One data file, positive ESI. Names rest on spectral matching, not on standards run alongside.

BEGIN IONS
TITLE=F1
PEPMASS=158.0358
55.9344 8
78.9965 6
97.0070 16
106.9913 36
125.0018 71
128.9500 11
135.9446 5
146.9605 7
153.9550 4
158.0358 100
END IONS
Unknown. Eluted at 121 s.

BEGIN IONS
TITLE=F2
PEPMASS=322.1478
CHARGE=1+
84.0439 4
96.0437 3
98.0594 5 C5H8NO+
109.0278 3
126.0543 21 C6H8NO2+
138.0542 100 C7H8NO2+
144.0647 21 C6H10NO3+
168.0645 30 C8H10NO3+
186.0750 27 C8H12NO4+
290.1217 10 C12H20NO7+ (CH4O lost)
END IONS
Ion C13H24NO8+, likely [M+H]+ of C13H23NO8; structure open. Class: Organooxygen compounds. (p = 0.99). Eluted at 122 s.
Possible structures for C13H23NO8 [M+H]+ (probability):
COC(=O)C(C)OC1C(O)C(CO)OC(OC)C1NC(C)=O (30%)
CC(=O)NC1C(OCCCCC(=O)O)OC(CO)C(O)C1O (3%)
not listed (67%)

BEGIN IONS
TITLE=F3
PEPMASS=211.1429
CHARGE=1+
80.9473 8
84.9591 4
123.0909 16 C7H11N2+ (C4H8O2 lost)
124.0989 8
150.0905 11 C9H12NO+ (C2H7NO lost)
151.1220 13 C9H15N2+ (C2H4O2 lost)
166.0853 3 C9H12NO2+ (C2H7N lost)
193.1026 2
193.1323 19 C11H17N2O+ (H2O lost)
211.1428 100 precursor
END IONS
Composition C11H19N2O2+; not identified further. (p = 0.99). Eluted at 123 s.

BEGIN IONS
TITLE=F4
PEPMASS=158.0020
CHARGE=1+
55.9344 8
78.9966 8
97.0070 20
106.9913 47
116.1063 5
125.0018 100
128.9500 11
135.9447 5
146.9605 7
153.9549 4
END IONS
No confident match or formula. Eluted at 123 s.

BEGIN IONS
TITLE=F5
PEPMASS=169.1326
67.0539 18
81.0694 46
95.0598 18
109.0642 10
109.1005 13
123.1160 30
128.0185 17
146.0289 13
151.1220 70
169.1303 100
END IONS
Not annotated. Eluted at 124 s.

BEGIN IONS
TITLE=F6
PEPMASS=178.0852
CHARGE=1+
58.0651 40 C3H8N+
88.0210 4
91.0536 17 C7H7+ (C3H5NO2 lost)
118.0643 5 C8H8N+ (C2H4O2 lost)
119.0484 100 C8H7O+ (C2H5NO lost)
136.0751 6 C8H10NO+ (C2H2O lost)
146.0592 52 C9H8NO+ (CH4O lost)
160.0749 6 C10H10NO+ (H2O lost)
160.1110 19
178.0854 98 precursor
END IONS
Composition C10H12NO2+; not identified further. (p = 0.99). Eluted at 129 s.
Possible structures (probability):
3-(methoxymethyl)-1H-indol-5-ol, COCc1c[nH]c2ccc(O)cc12 as [M+H]+ (34%)
N-Acetyldopamine, CC(=O)NCCc1ccc(O)c(O)c1 as [M+H-H2O]+ (9%)
not listed (57%)

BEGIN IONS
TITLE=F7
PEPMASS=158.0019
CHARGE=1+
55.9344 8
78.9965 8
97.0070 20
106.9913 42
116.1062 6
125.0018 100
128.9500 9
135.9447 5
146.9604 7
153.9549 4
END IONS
Unknown. Eluted at 129 s.

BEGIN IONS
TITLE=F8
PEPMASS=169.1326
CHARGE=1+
67.0539 24 C5H7+
81.0694 54 C6H9+ (C3H8N2O lost)
109.0753 16 C6H9N2+ (C3H8O lost)
110.0594 22 C6H8NO+ (C3H9N lost)
123.1160 38
128.0184 23
137.1066 81 C8H13N2+ (CH4O lost)
146.0289 16
151.1220 98 C9H15N2+ (H2O lost)
169.1319 100 precursor
END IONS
Composition C9H17N2O+; not identified further. (p = 0.99). Eluted at 129 s.

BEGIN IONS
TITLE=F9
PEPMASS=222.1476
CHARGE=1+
58.0651 20 C3H8N+
91.0537 5 C7H7+
119.0485 22 C8H7O+
135.0432 5 C8H7O2+ (C5H13N lost)
163.0379 16
163.0742 9 C10H11O2+ (C3H9N lost)
178.1216 24 C11H16NO+ (C2H4O lost)
204.1123 11 C13H16O2+•
204.1377 8 C13H18NO+ (H2O lost)
222.1463 100 precursor
END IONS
Composition C13H20NO2+; not identified further. (p = 0.98). Eluted at 130 s.

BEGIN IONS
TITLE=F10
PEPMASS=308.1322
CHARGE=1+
84.0439 10 C4H6NO+
96.0438 4 C5H6NO+
98.0595 6 C5H8NO+
109.0279 2
126.0543 34 C6H8NO2+
138.0542 100 C7H8NO2+
144.0647 23 C6H10NO3+
168.0645 27 C8H10NO3+
186.0750 23 C8H12NO4+
290.1212 10 C12H20NO7+ (H2O lost)
END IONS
Ion C12H22NO8+, likely [M+H]+ of C12H21NO8; structure open. Class: Organooxygen compounds. (p = 0.99). Eluted at 131 s.
Possible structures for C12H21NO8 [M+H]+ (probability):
COC1OC(CO)C(O)C(OC(C)C(=O)O)C1NC(C)=O (47%)
not listed (53%)

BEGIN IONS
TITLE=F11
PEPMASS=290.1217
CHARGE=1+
84.0439 11 C4H6NO+
96.0438 4 C5H6NO+
98.0595 7 C5H8NO+
109.0278 2
126.0542 34 C6H8NO2+
138.0542 100 C7H8NO2+
144.0647 23 C6H10NO3+
168.0645 21 C8H10NO3+
186.0750 13 C8H12NO4+
290.1220 2 precursor
END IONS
Composition C12H20NO7+; not identified further. (p = 1.00). Eluted at 131 s.

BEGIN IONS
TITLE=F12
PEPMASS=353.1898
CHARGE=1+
80.9474 4
84.0439 6 C4H6NO+
98.0595 5 C5H8NO+
126.0543 36 C6H8NO2+
138.0542 100 C7H8NO2+
144.0647 22 C6H10NO3+
168.0646 40 C8H10NO3+
186.0750 43 C8H12NO4+
234.9596 3
290.1218 49 C12H20NO7+ (C2H9NO lost)
END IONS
Ion C14H29N2O8+, likely [M+NH4]+ of C14H25NO8; structure open. (p = 0.91). Eluted at 133 s.

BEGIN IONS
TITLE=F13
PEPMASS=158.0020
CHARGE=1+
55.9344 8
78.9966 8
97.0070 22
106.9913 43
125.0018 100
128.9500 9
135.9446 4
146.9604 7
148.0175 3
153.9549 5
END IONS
No annotation. Eluted at 135 s.

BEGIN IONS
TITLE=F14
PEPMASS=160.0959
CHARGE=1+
72.0804 4
72.9367 5
86.0595 100 C4H8NO+ (piece *CCNC(C)=O)
90.9472 4
101.0592 16 C5H9O2+ (piece *CCCCC(=O)O)
113.9630 27
118.0855 4 C5H12NO2+ (C2H2O lost)
128.0699 2 C6H10NO2+ (CH4O lost)
131.9735 14
141.9579 3
END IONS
Neutral formula C7H13NO3 ([M+H]+); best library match C2:0 N-Acyl 5-aminovaleric acid, SMILES CC(=O)NCCCCC(=O)O. No standard was run, so an isomer is possible. Eluted at 135 s.

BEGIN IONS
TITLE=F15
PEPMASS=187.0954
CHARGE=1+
55.9344 21
81.0694 61 C6H9+
99.0798 52 C6H11O+ (C3H4O3 lost)
109.0641 38 C7H9O+ (C2H6O3 lost)
123.0796 30 C8H11O+ (CH2O2 + H2O lost)
127.0746 43 C7H11O2+ (C2H4O2 lost)
141.0901 100 C8H13O2+ (CH2O2 lost)
163.9392 21
169.0849 28 C9H13O3+ (H2O lost)
181.9496 28
END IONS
Composition C9H15O4+; not identified further. (p = 1.00). Eluted at 136 s.

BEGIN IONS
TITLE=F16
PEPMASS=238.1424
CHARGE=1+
84.9591 3
107.9661 7
138.0904 2 C8H12NO+
178.0849 2 C10H12NO2+ (C3H8O lost)
179.0691 4 C10H11O3+ (C3H9N lost)
202.1214 2 C13H16NO+ (2 H2O lost)
220.0976 3
220.1316 12 C13H18NO2+ (H2O lost)
221.0913 8
238.1417 100 precursor
END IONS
Composition C13H20NO3+; not identified further. (p = 0.97). Eluted at 137 s.
Possible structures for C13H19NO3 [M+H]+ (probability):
CC(C)NC1CCc2c(ccc(O)c2O)C1O (14%)
not listed (86%)

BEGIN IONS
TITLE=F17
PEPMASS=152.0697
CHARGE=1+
58.0651 6
59.0729 7
101.0245 5
110.0594 3 C6H8NO+ (C2H2O lost)
124.0750 5 C7H10NO+ (CO lost)
129.0195 15
130.0159 5
134.0592 23 C8H8NO+ (H2O lost)
147.0300 5
152.0696 100 precursor
END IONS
Composition C8H10NO2+; not identified further. (p = 1.00). Eluted at 138 s.

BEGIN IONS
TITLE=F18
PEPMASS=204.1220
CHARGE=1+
81.0694 33 C6H9+
109.0642 34 C7H9O+ (C2H9NO3 lost)
126.0541 30
127.0746 49 C7H11O2+ (C2H7NO2 lost)
138.0542 21
141.0902 90 C8H13O2+ (CH5NO2 lost)
163.0336 35
169.0849 100 C9H13O3+ (H2O + NH3 lost)
181.0440 48
187.0963 58 C9H15O4+ (NH3 lost)
END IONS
Composition C9H18NO4+; not identified further. (p = 1.00). Eluted at 139 s.

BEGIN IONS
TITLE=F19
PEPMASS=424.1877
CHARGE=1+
60.0807 7 C3H10N+
72.0301 4
127.0316 5 C5H7N2S+
165.0724 4
183.0828 18 C10H15OS+
303.1143 3
321.1248 79 C16H21N2O3S+
337.1196 8 C16H21N2O4S+ (C4H9NO lost)
380.1980 100 C19H30N3O3S+ (CO2 lost)
424.1870 26 precursor
END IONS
Composition C20H30N3O5S+; not identified further. Class: Lactams. (p = 0.98). Eluted at 139 s.

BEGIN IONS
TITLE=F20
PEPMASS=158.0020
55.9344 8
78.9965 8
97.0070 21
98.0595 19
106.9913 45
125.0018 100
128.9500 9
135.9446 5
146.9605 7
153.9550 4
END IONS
No confident match or formula. Eluted at 141 s.

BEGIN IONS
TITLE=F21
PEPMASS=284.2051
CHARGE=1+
72.9948 3
89.0591 67 C4H9O2+
133.0852 51 C6H13O3+
148.1112 26
151.0957 5 C6H15O4+
177.1111 11
195.1219 3
239.1474 100 C10H23O6+ (C2H7N lost)
266.1374 4
266.1761 2
END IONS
Composition C12H30NO6+; not identified further. (p = 0.98). Eluted at 142 s.

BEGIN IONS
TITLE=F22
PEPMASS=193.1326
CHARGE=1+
107.9593 4
123.0545 3 C6H7N2O+ (C5H10 lost)
135.0433 6
148.1112 3 C10H14N+ (CH3NO lost)
162.0903 4 C10H12NO+ (CH5N lost)
170.9719 3
175.0856 3
176.0698 4
176.1059 15 C11H14NO+ (NH3 lost)
193.1323 100 precursor
END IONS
Composition C11H17N2O+; not identified further. (p = 0.99). Eluted at 144 s.

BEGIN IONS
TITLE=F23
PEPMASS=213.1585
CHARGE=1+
73.0756 53 C3H9N2+
91.0537 11 C7H7+
95.0850 5 C7H11+
123.0798 8 C8H11O+ (C3H10N2O lost)
139.1222 10 C8H15N2+ (C3H6O2 lost)
141.0902 11 C8H13O2+ (C3H8N2 lost)
163.1221 5 C10H15N2+ (CH6O2 lost)
195.0972 6
195.1486 8 C11H19N2O+ (H2O lost)
213.1584 100 precursor
END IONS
Composition C11H21N2O2+; not identified further. (p = 0.95). Eluted at 145 s.

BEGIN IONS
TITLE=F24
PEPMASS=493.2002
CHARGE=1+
84.0438 4 C4H6NO+
96.0440 3
98.0595 4 C5H8NO+
126.0542 27 C6H8NO2+
138.0542 100 C7H8NO2+
144.0647 22 C6H10NO3+
168.0646 41 C8H10NO3+
186.0751 42 C8H12NO4+
204.0856 73 C8H14NO5+
290.1214 3
END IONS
Ion C20H33N2O12+, likely [M+H]+ of C20H32N2O12; structure open. Class: Organooxygen compounds. (p = 0.93). Eluted at 145 s.

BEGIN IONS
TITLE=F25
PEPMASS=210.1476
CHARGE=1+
70.0648 12 C4H8N+
134.0957 3 C9H12N+ (C3H8O2 lost)
135.0797 14 C9H11O+ (C3H9NO lost)
136.0749 2 C8H10NO+ (C4H10O lost)
164.1061 2 C10H14NO+ (C2H6O lost)
175.1109 2 C12H15O+ (H2O + NH3 lost)
178.0853 2
192.1008 9
192.1371 8 C12H18NO+ (H2O lost)
210.1476 100 precursor
END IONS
Composition C12H20NO2+; not identified further. (p = 0.99). Eluted at 146 s.

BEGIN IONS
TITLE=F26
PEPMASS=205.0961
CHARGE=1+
90.9761 1
118.0644 4 C8H8N+ (C3H5NO2 lost)
132.0801 4 C9H10N+ (C2H3NO2 lost)
144.0800 10 C10H10N+ (CH3NO2 lost)
146.0592 58 C9H8NO+ (C2H5NO lost)
159.0908 7 C10H11N2+ (CH2O2 lost)
170.0590 3 C11H8NO+ (H2O + NH3 lost)
188.0695 100 C11H10NO2+ (NH3 lost)
189.0730 2
205.0964 6 precursor
END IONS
Putatively Tryptophan (C11H12N2O2, [M+H]+): NC(Cc1c[nH]c2ccccc12)C(=O)O The spectrum does not separate it from O=C(O)CNCc1c[nH]c2ccccc12. (Indoles and derivatives). Eluted at 147 s.

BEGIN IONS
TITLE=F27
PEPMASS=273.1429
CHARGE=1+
70.0648 30 C4H8N+
84.0439 11 C4H6NO+
84.9592 1
116.0699 1
130.0855 100 C6H12NO2+
144.0647 6 C6H10NO3+
213.1219 1
256.1164 16 C12H18NO5+ (NH3 lost)
273.1435 5 precursor
END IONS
Ion C12H21N2O5+, likely [M+H]+ of C12H20N2O5; structure open. Class: Carboxylic acids and derivatives. (p = 0.99). Eluted at 150 s.
Possible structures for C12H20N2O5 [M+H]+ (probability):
COC(=O)C(N)CCC(=O)N1CCCC1C(=O)OC (in silico) (17%)
not listed (83%)

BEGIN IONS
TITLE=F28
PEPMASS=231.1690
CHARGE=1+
72.0804 10 C4H10N+
84.0803 31 C5H10N+
86.0959 14 C5H12N+
126.0907 100 C7H12NO+
151.0745 13
168.1009 13 C9H14NO2+ (C2H9NO lost)
186.1115 18 C9H16NO3+ (C2H7N lost)
189.1225 11 C8H17N2O3+ (C3H6 lost)
203.1380 21 C9H19N2O3+ (C2H4 lost)
208.9537 11
END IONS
Ion C11H23N2O3+, likely [M+H]+ of C11H22N2O3; structure open. (p = 0.84). Eluted at 152 s.

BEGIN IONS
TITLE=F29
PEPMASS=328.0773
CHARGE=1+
70.0647 7 C4H8N+
89.0592 3 C4H9O2+
103.0383 7 C4H7O3+
133.0851 3
136.0750 21 C8H10NO+
171.1111 5
184.1431 9
227.1374 6
283.1731 3
328.0763 100 precursor
END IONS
Composition C15H15NNaO6+; not identified further. This ion alone may not settle the call. (p = 0.98). Eluted at 153 s.

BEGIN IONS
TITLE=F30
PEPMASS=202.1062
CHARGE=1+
86.0595 34 C4H8NO+
88.0387 24 C3H6NO2+
99.0434 18 C5H7O2+
100.0751 100 C5H10NO+
111.0434 18 C6H7O2+ (C3H9NO2 lost)
142.0855 82 C7H12NO2+ (C2H4O2 lost)
160.0959 25 C7H14NO3+ (C2H2O lost)
167.0693 30 C9H11O3+ (H2O + NH3 lost)
170.0801 20 C8H12NO3+ (CH4O lost)
202.1055 14 precursor
END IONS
Composition C9H16NO4+; not identified further. (p = 1.00). Eluted at 155 s.

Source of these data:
Listed for the study as a whole: environmental samples, Synechococcus
MS platform: Q Exactive Plus
Study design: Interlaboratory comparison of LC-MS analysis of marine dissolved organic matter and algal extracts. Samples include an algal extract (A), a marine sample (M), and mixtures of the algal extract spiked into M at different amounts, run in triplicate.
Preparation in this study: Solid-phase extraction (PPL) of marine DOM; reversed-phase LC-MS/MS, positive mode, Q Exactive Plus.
Sample metadata: method: positive mode MS2, Q Exactive Plus; material: algal extract
Project: DOM Inter-Laboratory-LCMS-2021-Lab030
Repository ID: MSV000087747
